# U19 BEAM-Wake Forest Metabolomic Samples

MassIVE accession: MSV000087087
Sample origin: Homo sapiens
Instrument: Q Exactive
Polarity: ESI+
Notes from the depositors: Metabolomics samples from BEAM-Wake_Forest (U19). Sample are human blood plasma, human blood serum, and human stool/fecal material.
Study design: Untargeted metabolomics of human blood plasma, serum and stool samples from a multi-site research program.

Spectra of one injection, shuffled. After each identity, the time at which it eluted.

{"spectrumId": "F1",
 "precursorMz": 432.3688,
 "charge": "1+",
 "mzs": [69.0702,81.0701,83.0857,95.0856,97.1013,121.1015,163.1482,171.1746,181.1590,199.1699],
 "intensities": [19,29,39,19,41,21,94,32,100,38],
 "assignment": ["C5H9+","C6H9+","C6H11+","C7H11+","C7H13+","C9H13+","C12H19+","C11H23O+","C12H21O+","C12H23O2+"]}
-> C24H50NO5+; most likely C24H46O5 as [M+NH4]+. No structure assigned. Likely class: Fatty Acyls. Retention time: 6.9 min.
Ranked candidates for C24H46O5 [M+NH4]+: 3-(12-hydroxydodecanoyloxy)dodecanoic acid, CCCCCCCCCC(CC(=O)O)OC(=O)CCCCCCCCCCCO: 6%; 12-(12-hydroxydodecanoyloxy)dodecanoic acid, O=C(O)CCCCCCCCCCCOC(=O)CCCCCCCCCCCO: 6%; other: 88%

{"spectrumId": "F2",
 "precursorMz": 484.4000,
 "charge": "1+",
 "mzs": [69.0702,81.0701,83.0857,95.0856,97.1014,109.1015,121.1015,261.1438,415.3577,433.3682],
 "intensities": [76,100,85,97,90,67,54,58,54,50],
 "assignment": ["C5H9+","C6H9+","C6H11+","C7H11+","C7H13+","C8H13+","C9H13+","","",""]}
-> Formula only (level 4): ion C28H54NO5+; adduct uncertain. Retention time: 6.9 min.

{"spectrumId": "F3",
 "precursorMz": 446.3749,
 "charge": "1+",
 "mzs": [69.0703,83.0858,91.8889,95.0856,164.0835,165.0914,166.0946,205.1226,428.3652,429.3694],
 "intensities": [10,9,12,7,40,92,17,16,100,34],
 "assignment": ["C5H9+","C6H11+","","C7H11+","C10H12O2+•","C10H13O2+","","C13H17O2+","C27H46N3O+ (H2O lost)",""]}
-> Best formula C27H47N3O2 as [M+H]+; not identified further. Retention time: 7.3 min.

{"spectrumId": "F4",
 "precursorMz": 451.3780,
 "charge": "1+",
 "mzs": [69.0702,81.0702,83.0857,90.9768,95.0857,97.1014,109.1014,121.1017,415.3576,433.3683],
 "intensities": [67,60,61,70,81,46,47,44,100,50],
 "assignment": ["C5H9+","C6H9+","C6H11+","","C7H11+","C7H13+","C8H13+","C9H13+","C28H47O2+ (2 H2O lost)","C28H49O3+ (H2O lost)"]}
-> Ion formula C28H51O4+; adduct and structure open. Retention time: 6.9 min.

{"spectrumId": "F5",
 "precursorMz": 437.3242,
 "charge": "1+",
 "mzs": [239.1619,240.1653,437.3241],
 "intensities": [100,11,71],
 "assignment": ["C12H24NaO3+","","C24H46NaO5+ precursor"]}
-> C24H46NaO5+; most likely C24H46O5 as [M+Na]+. No structure assigned. Retention time: 6.8 min.
Ranked candidates for C24H46O5 [M+Na]+: 3-(12-hydroxydodecanoyloxy)dodecanoic acid, CCCCCCCCCC(CC(=O)O)OC(=O)CCCCCCCCCCCO: 21%; 2-(12-hydroxydodecanoyloxy)dodecanoic acid, CCCCCCCCCCC(OC(=O)CCCCCCCCCCCO)C(=O)O: 9%; other: 70%

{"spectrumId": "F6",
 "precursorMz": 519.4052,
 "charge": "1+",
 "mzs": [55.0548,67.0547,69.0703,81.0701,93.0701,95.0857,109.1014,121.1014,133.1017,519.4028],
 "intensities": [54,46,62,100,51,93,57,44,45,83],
 "assignment": ["C4H7+","C5H7+","C5H9+","C6H9+","C7H9+","C7H11+","C8H13+","C9H13+","C10H13+","C32H55O5+ precursor"]}
-> Best ion formula, uncertain: C32H55O5+. Retention time: 7.0 min.

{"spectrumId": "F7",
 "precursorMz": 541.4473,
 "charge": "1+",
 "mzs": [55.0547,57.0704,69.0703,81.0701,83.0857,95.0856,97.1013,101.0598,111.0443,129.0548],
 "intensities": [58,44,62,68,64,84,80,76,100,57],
 "assignment": ["C4H7+","C4H9+","C5H9+","C6H9+","C6H11+","C7H11+","C7H13+","C5H9O2+","C6H7O2+","C6H9O3+"]}
-> Best ion formula, uncertain: C32H61O6+. Another ion of the same compound would help confirm this. Retention time: 7.0 min.

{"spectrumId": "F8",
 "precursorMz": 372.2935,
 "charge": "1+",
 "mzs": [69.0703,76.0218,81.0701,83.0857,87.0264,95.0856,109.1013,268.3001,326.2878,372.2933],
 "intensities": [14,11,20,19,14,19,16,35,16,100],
 "assignment": ["C5H9+","C2H6NS+","C6H9+","C6H11+","C4H7S+","C7H11+","C8H13+","C18H38N+","C20H40NS+ (CH2O2 lost)","C21H42NO2S+ precursor"]}
-> C21H42NO2S+; most likely C21H41NO2S as [M+H]+. No structure assigned. Retention time: 6.9 min.
Ranked candidates for C21H41NO2S [M+H]+: CCCCCCCCCCCCCCCCCC1NC(C(=O)O)CS1 (in silico): 20%; other: 80%

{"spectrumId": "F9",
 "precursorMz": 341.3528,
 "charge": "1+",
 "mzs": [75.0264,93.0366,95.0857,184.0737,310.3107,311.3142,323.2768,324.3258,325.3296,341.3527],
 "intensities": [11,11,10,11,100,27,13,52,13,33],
 "assignment": ["","","C7H11+","","C20H40NO+ (CH5N lost)","","","C21H42NO+ (NH3 lost)","","C21H45N2O+ precursor"]}
-> C21H45N2O+; most likely C21H44N2O as [M+H]+. No structure assigned. Retention time: 5.9 min.

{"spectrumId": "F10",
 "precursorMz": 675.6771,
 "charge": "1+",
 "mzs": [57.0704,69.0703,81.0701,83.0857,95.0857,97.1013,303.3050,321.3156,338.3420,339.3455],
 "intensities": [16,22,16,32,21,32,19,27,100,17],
 "assignment": ["C4H9+","C5H9+","C6H9+","C6H11+","C7H11+","C7H13+","C22H39+","C22H41O+","C22H44NO+",""]}
-> Ion formula C44H87N2O2+; adduct and structure open. Likely class: Fatty Acyls. Retention time: 7.6 min.

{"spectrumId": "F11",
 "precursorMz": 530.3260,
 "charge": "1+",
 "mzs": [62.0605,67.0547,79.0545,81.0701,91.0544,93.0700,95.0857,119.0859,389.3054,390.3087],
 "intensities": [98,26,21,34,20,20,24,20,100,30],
 "assignment": ["C2H8NO+","C5H7+","C6H7+","C6H9+","C7H7+","C7H9+","C7H11+","C9H11+","C25H41O3+",""]}
-> Fragments are those of a lysophosphatidylethanolamine. Mass fits LPE 22:4, C27H48NO7P, as [M+H]+. The chain is known only by its carbons and double bonds. Retention time: 5.4 min.
